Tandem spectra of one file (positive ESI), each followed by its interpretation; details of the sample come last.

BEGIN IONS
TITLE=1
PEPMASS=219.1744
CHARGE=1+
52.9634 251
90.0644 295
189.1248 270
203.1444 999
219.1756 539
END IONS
Ion formula C15H23O+; adduct and structure open. Elutes at 420 s.
Candidates for C15H22O [M+H]+, with the chance of each: 3,4,4a,8,8-pentamethyl-6,7-dihydro-5H-naphthalen-2-one, CC1=C(C)C2(C)CCCC(C)(C)C2=CC1=O 0.15; 2,2,3,4,5,6,7-heptamethyl-4H-1-benzofuran, CC1=C2OC(C)(C)C(C)=C2C(C)C(C)=C1C 0.04; 1-tert-butyl-2-methoxy-5-methyl-3-prop-1-en-2-ylbenzene, C=C(C)c1cc(C)cc(C(C)(C)C)c1OC 0.04; none of these 0.77

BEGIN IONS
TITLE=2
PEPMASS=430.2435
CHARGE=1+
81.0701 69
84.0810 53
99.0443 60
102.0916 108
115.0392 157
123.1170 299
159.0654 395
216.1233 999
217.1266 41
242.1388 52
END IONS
Ion formula C21H36NO8+; adduct and structure open. Elutes at 429 s.

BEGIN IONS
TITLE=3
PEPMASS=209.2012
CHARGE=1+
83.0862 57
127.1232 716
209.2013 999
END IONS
Likely formula C13H24N2 ([M+H]+, ion C13H25N2+). Elutes at 481 s.

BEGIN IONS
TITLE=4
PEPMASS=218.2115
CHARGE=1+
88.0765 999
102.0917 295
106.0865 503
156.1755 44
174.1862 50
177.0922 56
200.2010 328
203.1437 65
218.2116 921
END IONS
Ion formula C12H28NO2+; adduct and structure open. Elutes at 486 s.

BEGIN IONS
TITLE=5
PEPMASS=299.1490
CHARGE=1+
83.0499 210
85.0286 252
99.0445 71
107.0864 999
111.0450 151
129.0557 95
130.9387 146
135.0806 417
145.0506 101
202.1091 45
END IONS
Fragment formulas: 135.0806 C9H11O+, 107.0864 C8H11+, 85.0286 C4H5O2+. Likely formula C15H22O6 ([M+H]+, ion C15H23O6+). Elutes at 491 s.
Candidates for C15H22O6 [M+H]+, with the chance of each: Cc1ccc(C2OCC(O)C(C(O)C(O)CO)O2)cc1C 0.13; Cc1ccc(C2OC(CO)C(O)C(C(O)CO)O2)cc1C 0.08; Cc1ccc(C2OCC(O)C(C(O)C(O)CO)O2)c(C)c1 0.06; none of these 0.73

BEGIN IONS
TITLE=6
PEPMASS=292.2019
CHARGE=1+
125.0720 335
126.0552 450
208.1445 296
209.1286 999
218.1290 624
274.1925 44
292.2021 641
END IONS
Peaks explained: 218.1290 C12H16N3O+, 209.1286 C11H17N2O2+, 126.0552 C6H8NO2+. Likely formula C16H25N3O2 ([M+H]+, ion C16H26N3O2+). Class: Organonitrogen compounds. Elutes at 499 s.

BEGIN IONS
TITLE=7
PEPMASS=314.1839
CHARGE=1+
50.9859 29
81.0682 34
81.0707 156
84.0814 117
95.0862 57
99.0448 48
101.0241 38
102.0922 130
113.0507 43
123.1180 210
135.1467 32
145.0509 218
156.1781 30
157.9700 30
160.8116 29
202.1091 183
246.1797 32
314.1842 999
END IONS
Likely formula C16H25N3O2 ([M+Na]+, ion C16H25N3NaO2+). Class: Organonitrogen compounds. This ion alone may not settle the call. Elutes at 499 s.

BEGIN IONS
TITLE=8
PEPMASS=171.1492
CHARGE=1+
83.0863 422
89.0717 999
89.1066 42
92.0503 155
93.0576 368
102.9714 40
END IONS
Main product ions: 92.0503 C6H6N+, 89.0717 C3H9N2O+, 83.0863 C6H11+. Likely formula C9H18N2O ([M+H]+, ion C9H19N2O+). Elutes at 505 s.
Candidates for C9H18N2O [M+H]+, with the chance of each: 3-Cyclohexyl-1,1-dimethylurea, CN(C)C(=O)NC1CCCCC1 0.17; 2-amino-N-cyclohexylpropanamide, CC(N)C(=O)NC1CCCCC1 0.04; none of these 0.79

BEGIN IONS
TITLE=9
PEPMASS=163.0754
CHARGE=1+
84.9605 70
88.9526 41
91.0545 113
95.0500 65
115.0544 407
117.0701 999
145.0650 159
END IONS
Peaks explained: 145.0650 C10H9O+, 117.0701 C9H9+, 115.0544 C9H7+, 95.0500 C6H7O+, 91.0545 C7H7+. Likely formula C10H10O2 ([M+H]+, ion C10H11O2+). Elutes at 511 s.

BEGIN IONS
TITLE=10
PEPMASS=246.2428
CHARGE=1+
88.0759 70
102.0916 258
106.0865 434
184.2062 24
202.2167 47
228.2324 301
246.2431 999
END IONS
Ion formula C14H32NO2+; adduct and structure open. Elutes at 527 s.

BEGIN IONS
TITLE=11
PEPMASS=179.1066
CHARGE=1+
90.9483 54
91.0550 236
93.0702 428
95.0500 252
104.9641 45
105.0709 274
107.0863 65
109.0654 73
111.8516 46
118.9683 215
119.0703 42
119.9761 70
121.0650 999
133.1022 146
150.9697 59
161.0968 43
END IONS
Ion formula C11H15O2+; adduct and structure open. Elutes at 530 s.

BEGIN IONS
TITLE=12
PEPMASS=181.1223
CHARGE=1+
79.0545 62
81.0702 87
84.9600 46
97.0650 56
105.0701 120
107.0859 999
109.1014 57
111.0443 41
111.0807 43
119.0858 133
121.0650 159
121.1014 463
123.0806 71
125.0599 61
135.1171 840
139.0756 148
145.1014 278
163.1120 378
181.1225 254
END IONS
Peaks explained: 163.1120 C11H15O+, 135.1171 C10H15+, 121.1014 C9H13+, 107.0859 C8H11+. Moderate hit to Dihydroactinidiolide, CC1(C)CCCC2(C)OC(=O)C=C12; C11H16O2 as [M+H]+. The formula is firmer than the structure. Elutes at 534 s.

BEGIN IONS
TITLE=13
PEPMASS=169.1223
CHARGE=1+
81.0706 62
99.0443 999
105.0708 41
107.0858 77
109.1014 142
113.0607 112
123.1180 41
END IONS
Likely formula C10H16O2 ([M+H]+, ion C10H17O2+). Elutes at 545 s.
Candidates for C10H16O2 [M+H]+, with the chance of each: 2-hydroxy-3-(2-methylbutyl)cyclopent-2-en-1-one, CCC(C)CC1=C(O)C(=O)CC1 0.07; 6-ethyl-2-propan-2-yl-2,3-dihydropyran-4-one, CCC1=CC(=O)CC(C(C)C)O1 0.05; none of these 0.88

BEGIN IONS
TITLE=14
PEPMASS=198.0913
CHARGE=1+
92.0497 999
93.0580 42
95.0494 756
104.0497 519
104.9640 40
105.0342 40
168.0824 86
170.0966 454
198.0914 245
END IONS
Peaks explained: 95.0494 C6H7O+, 92.0497 C6H6N+. Ion formula C13H12NO+; adduct and structure open. Elutes at 546 s.

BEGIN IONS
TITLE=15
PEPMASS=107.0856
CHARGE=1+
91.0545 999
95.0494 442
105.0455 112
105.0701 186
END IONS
Ion formula C8H11+; adduct and structure open. Elutes at 548 s.
Candidates, with the chance of each: O-Xylene, Cc1ccccc1C as [M+H]+ 0.22; 5,6-dimethylcyclohexa-2,4-dien-1-ol, CC1=CC=CC(O)C1C as [M+H-H2O]+ 0.08; Cc1cccc(C)c1 as [M+H]+ 0.06; 2,5-dimethylcyclohexa-2,4-dien-1-ol, CC1=CC=C(C)C(O)C1 as [M+H-H2O]+ 0.06; P-Xylene, Cc1ccc(C)cc1 as [M+H]+ 0.04; none of these 0.54

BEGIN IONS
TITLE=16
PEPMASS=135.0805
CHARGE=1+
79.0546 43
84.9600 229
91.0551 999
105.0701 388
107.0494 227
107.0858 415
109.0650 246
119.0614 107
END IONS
Ion formula C9H11O+; adduct and structure open. Elutes at 550 s.
Candidates for C9H10O [M+H]+, with the chance of each: 2,4-Dimethylbenzaldehyde, Cc1ccc(C=O)c(C)c1 0.30; 3,4-Dimethylbenzaldehyde, Cc1ccc(C=O)cc1C 0.10; 3,5-Dimethylbenzaldehyde, Cc1cc(C)cc(C=O)c1 0.03; none of these 0.57

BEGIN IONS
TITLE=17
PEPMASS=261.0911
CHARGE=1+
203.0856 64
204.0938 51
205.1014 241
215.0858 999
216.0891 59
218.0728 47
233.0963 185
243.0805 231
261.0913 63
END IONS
Fragments: 243.0805 C18H11O+, 215.0858 C17H11+, 205.1014 C16H13+. Ion formula C18H13O2+; adduct and structure open. Elutes at 551 s.

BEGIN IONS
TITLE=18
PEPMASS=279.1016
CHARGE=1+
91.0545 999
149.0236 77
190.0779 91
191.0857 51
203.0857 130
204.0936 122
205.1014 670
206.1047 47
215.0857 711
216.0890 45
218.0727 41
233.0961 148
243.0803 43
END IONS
Ion formula C18H15O3+; adduct and structure open. Elutes at 551 s.

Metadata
Acquired on: Thermo Fusion
Material: metabolite standards
Run type: standard
Data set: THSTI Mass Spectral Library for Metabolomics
